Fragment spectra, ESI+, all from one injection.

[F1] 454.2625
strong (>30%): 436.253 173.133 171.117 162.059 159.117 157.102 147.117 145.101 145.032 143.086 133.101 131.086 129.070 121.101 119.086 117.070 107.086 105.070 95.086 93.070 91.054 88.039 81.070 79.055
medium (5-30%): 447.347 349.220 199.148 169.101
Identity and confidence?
Ion formula C24H40NO5S+; adduct and structure open. RT = 8.8 min.
Assigned peaks: 79.055: C6H7+ | 81.070: C6H9+ | 88.039: C3H6NO2+ | 91.054: C7H7+ | 93.070: C7H9+ | 95.086: C7H11+ | 105.070: C8H9+ | 107.086: C8H11+ | 117.070: C9H9+ | 119.086: C9H11+ | 121.101: C9H13+ | 129.070: C10H9+ | 131.086: C10H11+ | 133.101: C10H13+ | 143.086: C11H11+ | 145.032: C6H9O2S+ | 145.101: C11H13+ | 147.117: C11H15+ | 157.102: C12H13+ | 159.117: C12H15+ | 162.059: C6H12NO2S+ | 169.101: C13H13+ | 171.117: C13H15+ | 173.133: C13H17+ | 199.148: C15H19+ | 349.220: C21H33O2S+ | 436.253: C24H38NO4S+

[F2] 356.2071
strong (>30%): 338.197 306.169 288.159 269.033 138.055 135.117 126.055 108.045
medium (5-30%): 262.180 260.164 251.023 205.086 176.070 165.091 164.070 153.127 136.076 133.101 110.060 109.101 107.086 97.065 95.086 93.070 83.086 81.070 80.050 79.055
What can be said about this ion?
Ion formula C18H30NO6+; adduct and structure open. RT = 8.9 min.
Assigned peaks: 79.055: C6H7+ | 80.050: C5H6N+ | 81.070: C6H9+ | 83.086: C6H11+ | 93.070: C7H9+ | 95.086: C7H11+ | 97.065: C6H9O+ | 107.086: C8H11+ | 108.045: C6H6NO+ | 109.101: C8H13+ | 110.060: C6H8NO+ | 126.055: C6H8NO2+ | 133.101: C10H13+ | 135.117: C10H15+ | 136.076: C8H10NO+ | 138.055: C7H8NO2+ | 153.127: C10H17O+ | 164.070: C9H10NO2+ | 165.091: C10H13O2+ | 176.070: C10H10NO2+ | 260.164: C16H22NO2+ | 262.180: C16H24NO2+ | 288.159: C17H22NO3+ | 306.169: C17H24NO4+ | 338.197: C18H28NO5+

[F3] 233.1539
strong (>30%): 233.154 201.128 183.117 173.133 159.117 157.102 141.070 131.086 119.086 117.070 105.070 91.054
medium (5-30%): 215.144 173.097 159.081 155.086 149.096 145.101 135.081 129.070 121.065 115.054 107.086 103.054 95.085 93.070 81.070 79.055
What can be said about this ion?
Ion formula C15H21O2+; adduct and structure open. RT = 9.1 min.
Assigned peaks: 79.055: C6H7+ | 81.070: C6H9+ | 91.054: C7H7+ | 93.070: C7H9+ | 95.085: C7H11+ | 103.054: C8H7+ | 105.070: C8H9+ | 107.086: C8H11+ | 115.054: C9H7+ | 117.070: C9H9+ | 119.086: C9H11+ | 121.065: C8H9O+ | 129.070: C10H9+ | 131.086: C10H11+ | 135.081: C9H11O+ | 145.101: C11H13+ | 149.096: C10H13O+ | 155.086: C12H11+ | 157.102: C12H13+ | 159.081: C11H11O+ | 159.117: C12H15+ | 173.097: C12H13O+ | 173.133: C13H17+ | 183.117: C14H15+ | 201.128: C14H17O+ | 215.144: C15H19O+ | 233.154: C15H21O2+ (precursor)

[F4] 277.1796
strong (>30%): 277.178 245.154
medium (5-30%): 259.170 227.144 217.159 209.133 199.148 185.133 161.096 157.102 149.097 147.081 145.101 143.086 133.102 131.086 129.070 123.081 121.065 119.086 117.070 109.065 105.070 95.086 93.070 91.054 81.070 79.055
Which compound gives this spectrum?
Level 3: related to the [M+H-H2O]+ ion of 12,15-dihydroxy-7-methyl-8-oxabicyclo[11.3.0]hexadeca-2,10-dien-9-one, CC1CCCC=CC2CC(O)CC2C(O)C=CC(=O)O1, with +CH2 (+14.0157 Da). Ion formula C17H25O3+. The link is tentative. RT = 8.9 min.
Assigned peaks: 79.055: C6H7+ | 81.070: C6H9+ | 91.054: C7H7+ | 93.070: C7H9+ | 95.086: C7H11+ | 105.070: C8H9+ | 109.065: C7H9O+ | 117.070: C9H9+ | 119.086: C9H11+ | 121.065: C8H9O+ | 129.070: C10H9+ | 131.086: C10H11+ | 133.102: C10H13+ | 143.086: C11H11+ | 145.101: C11H13+ | 147.081: C10H11O+ | 157.102: C12H13+ | 161.096: C11H13O+ | 185.133: C14H17+ | 199.148: C15H19+ | 209.133: C16H17+ | 217.159: C15H21O+ | 227.144: C16H19O+ | 245.154: C16H21O2+ | 259.170: C17H23O2+ | 277.178: C17H25O3+ (precursor)

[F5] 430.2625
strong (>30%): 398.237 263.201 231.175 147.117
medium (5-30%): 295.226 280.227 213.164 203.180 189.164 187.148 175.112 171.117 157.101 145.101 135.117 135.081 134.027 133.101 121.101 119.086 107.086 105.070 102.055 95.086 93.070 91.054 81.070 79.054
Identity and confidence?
Ion C22H40NO5S+, likely [M+H]+ of C22H39NO5S; structure open. RT = 9.3 min.
Assigned peaks: 79.054: C6H7+ | 81.070: C6H9+ | 91.054: C7H7+ | 93.070: C7H9+ | 95.086: C7H11+ | 102.055: C4H8NO2+ | 105.070: C8H9+ | 107.086: C8H11+ | 119.086: C9H11+ | 121.101: C9H13+ | 133.101: C10H13+ | 134.027: C4H8NO2S+ | 135.081: C9H11O+ | 135.117: C10H15+ | 145.101: C11H13+ | 147.117: C11H15+ | 157.101: C12H13+ | 171.117: C13H15+ | 175.112: C12H15O+ | 187.148: C14H19+ | 189.164: C14H21+ | 203.180: C15H23+ | 213.164: C16H21+ | 231.175: C16H23O+ | 263.201: C17H27O2+ | 280.227: C17H30NO2+ | 295.226: C18H31O3+ | 398.237: C21H36NO4S+

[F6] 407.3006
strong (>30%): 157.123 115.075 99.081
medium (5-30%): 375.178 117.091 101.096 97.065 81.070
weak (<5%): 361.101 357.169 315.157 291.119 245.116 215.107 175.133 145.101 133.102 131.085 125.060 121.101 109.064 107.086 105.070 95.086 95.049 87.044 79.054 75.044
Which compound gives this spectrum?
Ion formula C21H43O7+; adduct and structure open. This ion alone may not settle the call. RT = 9.2 min.
Assigned peaks: 79.054: C6H7+ | 81.070: C6H9+ | 97.065: C6H9O+ | 99.081: C6H11O+ | 101.096: C6H13O+ | 107.086: C8H11+ | 115.075: C6H11O2+ | 117.091: C6H13O2+ | 157.123: C9H17O2+

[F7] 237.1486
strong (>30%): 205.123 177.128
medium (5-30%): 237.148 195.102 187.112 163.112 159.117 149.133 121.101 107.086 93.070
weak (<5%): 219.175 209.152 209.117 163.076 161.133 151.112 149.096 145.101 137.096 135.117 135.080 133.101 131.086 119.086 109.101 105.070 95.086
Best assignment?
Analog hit: Methyl jasmonate | CCC=CCC1C(=O)CCC1CC(=O)OC | [M+H]+ | delta +12.0000 | +C. That gives C14H20O3 ([M+H]+). The scaffold is a hypothesis. RT = 9.2 min.
Assigned peaks: 93.070: C7H9+ | 95.086: C7H11+ | 105.070: C8H9+ | 107.086: C8H11+ | 109.101: C8H13+ | 119.086: C9H11+ | 121.101: C9H13+ | 131.086: C10H11+ | 133.101: C10H13+ | 135.080: C9H11O+ | 135.117: C10H15+ | 145.101: C11H13+ | 149.096: C10H13O+ | 149.133: C11H17+ | 151.112: C10H15O+ | 159.117: C12H15+ | 161.133: C12H17+ | 163.076: C10H11O2+ | 163.112: C11H15O+ | 177.128: C12H17O+ | 187.112: C13H15O+ | 205.123: C13H17O2+ | 237.148: C14H21O3+ (precursor)

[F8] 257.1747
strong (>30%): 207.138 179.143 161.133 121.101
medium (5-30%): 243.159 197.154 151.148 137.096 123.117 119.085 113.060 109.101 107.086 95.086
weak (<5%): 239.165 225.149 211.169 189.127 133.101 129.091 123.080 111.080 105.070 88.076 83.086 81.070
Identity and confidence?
Ion formula C14H25O4+; adduct and structure open. RT = 9.2 min.
Assigned peaks: 95.086: C7H11+ | 105.070: C8H9+ | 107.086: C8H11+ | 109.101: C8H13+ | 113.060: C6H9O2+ | 119.085: C9H11+ | 121.101: C9H13+ | 123.117: C9H15+ | 129.091: C7H13O2+ | 137.096: C9H13O+ | 151.148: C11H19+ | 161.133: C12H17+ | 179.143: C12H19O+ | 197.154: C12H21O2+ | 207.138: C13H19O2+ | 211.169: C13H23O2+ | 243.159: C13H23O4+

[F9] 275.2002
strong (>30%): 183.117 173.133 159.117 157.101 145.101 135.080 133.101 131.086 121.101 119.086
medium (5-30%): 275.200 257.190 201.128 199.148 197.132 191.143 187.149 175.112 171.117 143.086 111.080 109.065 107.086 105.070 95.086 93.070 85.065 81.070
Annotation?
Ion formula C18H27O2+; adduct and structure open. Class: Prenol lipids. RT = 9.3 min.
Assigned peaks: 81.070: C6H9+ | 85.065: C5H9O+ | 93.070: C7H9+ | 95.086: C7H11+ | 105.070: C8H9+ | 107.086: C8H11+ | 109.065: C7H9O+ | 111.080: C7H11O+ | 119.086: C9H11+ | 121.101: C9H13+ | 131.086: C10H11+ | 133.101: C10H13+ | 135.080: C9H11O+ | 143.086: C11H11+ | 145.101: C11H13+ | 157.101: C12H13+ | 159.117: C12H15+ | 171.117: C13H15+ | 173.133: C13H17+ | 175.112: C12H15O+ | 187.149: C14H19+ | 191.143: C13H19O+ | 197.132: C15H17+ | 199.148: C15H19+ | 201.128: C14H17O+ | 257.190: C18H25O+ | 275.200: C18H27O2+ (precursor)

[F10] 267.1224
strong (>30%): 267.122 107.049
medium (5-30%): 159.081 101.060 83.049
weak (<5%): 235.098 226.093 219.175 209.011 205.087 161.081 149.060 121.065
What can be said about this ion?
Ion formula C14H19O5+; adduct and structure open. RT = 9.3 min.
Assigned peaks: 83.049: C5H7O+ | 101.060: C5H9O2+ | 107.049: C7H7O+ | 121.065: C8H9O+ | 159.081: C11H11O+ | 161.081: C7H13O4+ | 267.122: C14H19O5+ (precursor)

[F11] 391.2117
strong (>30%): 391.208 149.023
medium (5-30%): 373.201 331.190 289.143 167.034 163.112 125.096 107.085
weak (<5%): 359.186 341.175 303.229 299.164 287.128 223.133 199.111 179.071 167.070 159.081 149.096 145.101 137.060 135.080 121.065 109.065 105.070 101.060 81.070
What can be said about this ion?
Ion formula C22H31O6+; adduct and structure open. RT = 9.3 min.
Assigned peaks: 105.070: C8H9+ | 107.085: C8H11+ | 125.096: C8H13O+ | 149.023: C8H5O3+ | 163.112: C11H15O+ | 167.034: C8H7O4+ | 167.070: C9H11O3+ | 223.133: C13H19O3+ | 289.143: C17H21O4+ | 331.190: C20H27O4+ | 373.201: C22H29O5+ | 391.208: C22H31O6+ (precursor)

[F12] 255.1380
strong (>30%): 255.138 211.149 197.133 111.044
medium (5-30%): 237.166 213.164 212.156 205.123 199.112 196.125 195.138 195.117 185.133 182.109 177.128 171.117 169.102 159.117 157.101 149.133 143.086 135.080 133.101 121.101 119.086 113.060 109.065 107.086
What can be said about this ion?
Ion formula C17H19O2+; adduct and structure open. RT = 8.9 min.
Assigned peaks: 107.086: C8H11+ | 109.065: C7H9O+ | 111.044: C6H7O2+ | 113.060: C6H9O2+ | 119.086: C9H11+ | 121.101: C9H13+ | 133.101: C10H13+ | 135.080: C9H11O+ | 143.086: C11H11+ | 157.101: C12H13+ | 159.117: C12H15+ | 169.102: C13H13+ | 171.117: C13H15+ | 182.109: C14H14+• | 185.133: C14H17+ | 195.117: C15H15+ | 196.125: C15H16+• | 197.133: C15H17+ | 199.112: C14H15O+ | 205.123: C13H17O2+ | 211.149: C16H19+ | 255.138: C17H19O2+ (precursor)

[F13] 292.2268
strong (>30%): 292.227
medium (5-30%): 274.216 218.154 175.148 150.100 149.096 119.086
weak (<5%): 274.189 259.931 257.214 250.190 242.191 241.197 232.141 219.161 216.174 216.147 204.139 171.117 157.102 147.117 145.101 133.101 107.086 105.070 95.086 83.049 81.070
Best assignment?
Ion C18H30NO2+, likely [M+H]+ of C18H29NO2; structure open. RT = 9.2 min.
Chance of each structure for C18H29NO2 [M+H]+: 2,4,6-Tri-tert-butylnitrobenzene, CC(C)(C)c1cc(C(C)(C)C)c([N+](=O)[O-])c(C(C)(C)C)c1: 0.40 | CC1(C)CC(=NO)C2=C(C1)CC1(C)CC(C)(C)CC2(O)C1: 0.07 | CC12CCC3C(CCC4NC(=O)CCC43C)C1CCC2O: 0.06 | CC12CCC3C(CCC4CC(=NO)CC43C)C1CCC2O: 0.05 | none of these: 0.42
Assigned peaks: 81.070: C6H9+ | 83.049: C5H7O+ | 95.086: C7H11+ | 105.070: C8H9+ | 107.086: C8H11+ | 119.086: C9H11+ | 133.101: C10H13+ | 145.101: C11H13+ | 147.117: C11H15+ | 149.096: C10H13O+ | 157.102: C12H13+ | 175.148: C13H19+ | 204.139: C13H18NO+ | 218.154: C14H20NO+ | 242.191: C17H24N+ | 257.214: C18H27N+• | 274.216: C18H28NO+ | 292.227: C18H30NO2+ (precursor)

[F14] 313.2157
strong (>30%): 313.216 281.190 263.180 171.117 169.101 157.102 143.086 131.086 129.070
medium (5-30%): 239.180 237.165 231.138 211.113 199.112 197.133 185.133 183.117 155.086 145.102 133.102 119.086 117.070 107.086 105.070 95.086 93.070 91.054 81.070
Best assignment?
Ion formula C21H29O2+; adduct and structure open. RT = 8.9 min.
Assigned peaks: 81.070: C6H9+ | 91.054: C7H7+ | 93.070: C7H9+ | 95.086: C7H11+ | 105.070: C8H9+ | 107.086: C8H11+ | 117.070: C9H9+ | 119.086: C9H11+ | 129.070: C10H9+ | 131.086: C10H11+ | 133.102: C10H13+ | 143.086: C11H11+ | 145.102: C11H13+ | 155.086: C12H11+ | 157.102: C12H13+ | 169.101: C13H13+ | 171.117: C13H15+ | 183.117: C14H15+ | 185.133: C14H17+ | 197.133: C15H17+ | 199.112: C14H15O+ | 211.113: C15H15O+ | 231.138: C15H19O2+ | 237.165: C18H21+ | 239.180: C18H23+ | 263.180: C20H23+ | 281.190: C20H25O+ | 313.216: C21H29O2+ (precursor)

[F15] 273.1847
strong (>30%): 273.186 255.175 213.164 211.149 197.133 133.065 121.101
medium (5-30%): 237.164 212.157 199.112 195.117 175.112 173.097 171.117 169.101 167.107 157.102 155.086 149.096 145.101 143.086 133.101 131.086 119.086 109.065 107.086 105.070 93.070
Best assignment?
Ion formula C18H25O2+; adduct and structure open. RT = 8.6 min.
Assigned peaks: 93.070: C7H9+ | 105.070: C8H9+ | 107.086: C8H11+ | 109.065: C7H9O+ | 119.086: C9H11+ | 121.101: C9H13+ | 131.086: C10H11+ | 133.065: C9H9O+ | 133.101: C10H13+ | 143.086: C11H11+ | 145.101: C11H13+ | 149.096: C10H13O+ | 155.086: C12H11+ | 157.102: C12H13+ | 167.107: C10H15O2+ | 169.101: C13H13+ | 171.117: C13H15+ | 173.097: C12H13O+ | 175.112: C12H15O+ | 195.117: C15H15+ | 197.133: C15H17+ | 199.112: C14H15O+ | 211.149: C16H19+ | 212.157: C16H20+• | 213.164: C16H21+ | 237.164: C18H21+ | 255.175: C18H23O+ | 273.186: C18H25O2+ (precursor)

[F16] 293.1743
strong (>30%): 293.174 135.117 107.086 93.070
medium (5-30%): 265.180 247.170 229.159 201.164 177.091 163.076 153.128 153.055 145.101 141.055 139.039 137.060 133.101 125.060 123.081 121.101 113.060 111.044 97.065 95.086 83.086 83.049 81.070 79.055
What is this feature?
Ion formula C17H25O4+; adduct and structure open. RT = 9.1 min.
Assigned peaks: 79.055: C6H7+ | 81.070: C6H9+ | 83.049: C5H7O+ | 83.086: C6H11+ | 93.070: C7H9+ | 95.086: C7H11+ | 97.065: C6H9O+ | 107.086: C8H11+ | 111.044: C6H7O2+ | 113.060: C6H9O2+ | 121.101: C9H13+ | 123.081: C8H11O+ | 125.060: C7H9O2+ | 133.101: C10H13+ | 135.117: C10H15+ | 137.060: C8H9O2+ | 139.039: C7H7O3+ | 141.055: C7H9O3+ | 145.101: C11H13+ | 153.055: C8H9O3+ | 153.128: C10H17O+ | 163.076: C10H11O2+ | 177.091: C11H13O2+ | 201.164: C15H21+ | 229.159: C16H21O+ | 247.170: C16H23O2+ | 265.180: C16H25O3+ | 293.174: C17H25O4+ (precursor)

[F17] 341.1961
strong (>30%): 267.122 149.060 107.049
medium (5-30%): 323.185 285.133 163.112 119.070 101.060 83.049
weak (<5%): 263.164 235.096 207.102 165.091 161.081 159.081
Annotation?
Ion formula C18H29O6+; adduct and structure open. RT = 9.4 min.
Assigned peaks: 83.049: C5H7O+ | 101.060: C5H9O2+ | 107.049: C7H7O+ | 119.070: C5H11O3+ | 149.060: C9H9O2+ | 163.112: C11H15O+ | 267.122: C14H19O5+ | 285.133: C14H21O6+ | 323.185: C18H27O5+

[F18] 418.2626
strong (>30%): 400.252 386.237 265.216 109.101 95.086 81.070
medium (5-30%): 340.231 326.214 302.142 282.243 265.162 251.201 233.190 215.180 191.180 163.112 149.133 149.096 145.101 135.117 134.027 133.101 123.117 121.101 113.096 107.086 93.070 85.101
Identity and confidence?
Ion C21H40NO5S+, likely [M+H]+ of C21H39NO5S; structure open. RT = 8.8 min.
Assigned peaks: 81.070: C6H9+ | 85.101: C6H13+ | 93.070: C7H9+ | 95.086: C7H11+ | 107.086: C8H11+ | 109.101: C8H13+ | 113.096: C7H13O+ | 121.101: C9H13+ | 123.117: C9H15+ | 133.101: C10H13+ | 134.027: C4H8NO2S+ | 135.117: C10H15+ | 145.101: C11H13+ | 149.096: C10H13O+ | 149.133: C11H17+ | 163.112: C11H15O+ | 191.180: C14H23+ | 215.180: C16H23+ | 233.190: C16H25O+ | 251.201: C16H27O2+ | 265.216: C17H29O2+ | 282.243: C17H32NO2+ | 302.142: C14H24NO4S+ | 326.214: C18H32NO2S+ | 340.231: C19H34NO2S+ | 386.237: C20H36NO4S+ | 400.252: C21H38NO4S+

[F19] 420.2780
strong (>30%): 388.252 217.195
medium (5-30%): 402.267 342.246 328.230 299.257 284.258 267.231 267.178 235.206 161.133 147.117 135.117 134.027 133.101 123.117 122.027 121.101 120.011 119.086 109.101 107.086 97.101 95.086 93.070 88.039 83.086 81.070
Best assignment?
Ion C21H42NO5S+, likely [M+H]+ of C21H41NO5S; structure open. RT = 9.3 min.
Assigned peaks: 81.070: C6H9+ | 83.086: C6H11+ | 88.039: C3H6NO2+ | 93.070: C7H9+ | 95.086: C7H11+ | 97.101: C7H13+ | 107.086: C8H11+ | 109.101: C8H13+ | 119.086: C9H11+ | 120.011: C3H6NO2S+ | 121.101: C9H13+ | 122.027: C3H8NO2S+ | 123.117: C9H15+ | 133.101: C10H13+ | 134.027: C4H8NO2S+ | 135.117: C10H15+ | 147.117: C11H15+ | 161.133: C12H17+ | 217.195: C16H25+ | 235.206: C16H27O+ | 267.231: C17H31O2+ | 284.258: C17H34NO2+ | 299.257: C18H35O3+ | 328.230: C18H34NO2S+ | 342.246: C19H36NO2S+ | 388.252: C20H38NO4S+ | 402.267: C21H40NO4S+

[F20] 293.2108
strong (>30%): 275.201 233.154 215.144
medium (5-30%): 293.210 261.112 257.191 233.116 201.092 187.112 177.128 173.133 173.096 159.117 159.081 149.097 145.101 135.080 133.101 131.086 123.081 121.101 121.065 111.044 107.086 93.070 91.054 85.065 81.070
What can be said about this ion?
Ion formula C18H29O3+; adduct and structure open. RT = 8.8 min.
Assigned peaks: 81.070: C6H9+ | 85.065: C5H9O+ | 91.054: C7H7+ | 93.070: C7H9+ | 107.086: C8H11+ | 111.044: C6H7O2+ | 121.065: C8H9O+ | 121.101: C9H13+ | 123.081: C8H11O+ | 131.086: C10H11+ | 133.101: C10H13+ | 135.080: C9H11O+ | 145.101: C11H13+ | 149.097: C10H13O+ | 159.081: C11H11O+ | 159.117: C12H15+ | 173.133: C13H17+ | 177.128: C12H17O+ | 215.144: C15H19O+ | 233.154: C15H21O2+ | 257.191: C18H25O+ | 275.201: C18H27O2+ | 293.210: C18H29O3+ (precursor)

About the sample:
Organism: Pseudo-nitzschia delicatissima
Instrument: Q-Exactive
Preparation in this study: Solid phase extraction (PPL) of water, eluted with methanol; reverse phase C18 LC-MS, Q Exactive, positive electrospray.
Material: culture dissolved organic matter
Extract: unfiltered
Project: Pseudonitzschia Metabolomes
Tags: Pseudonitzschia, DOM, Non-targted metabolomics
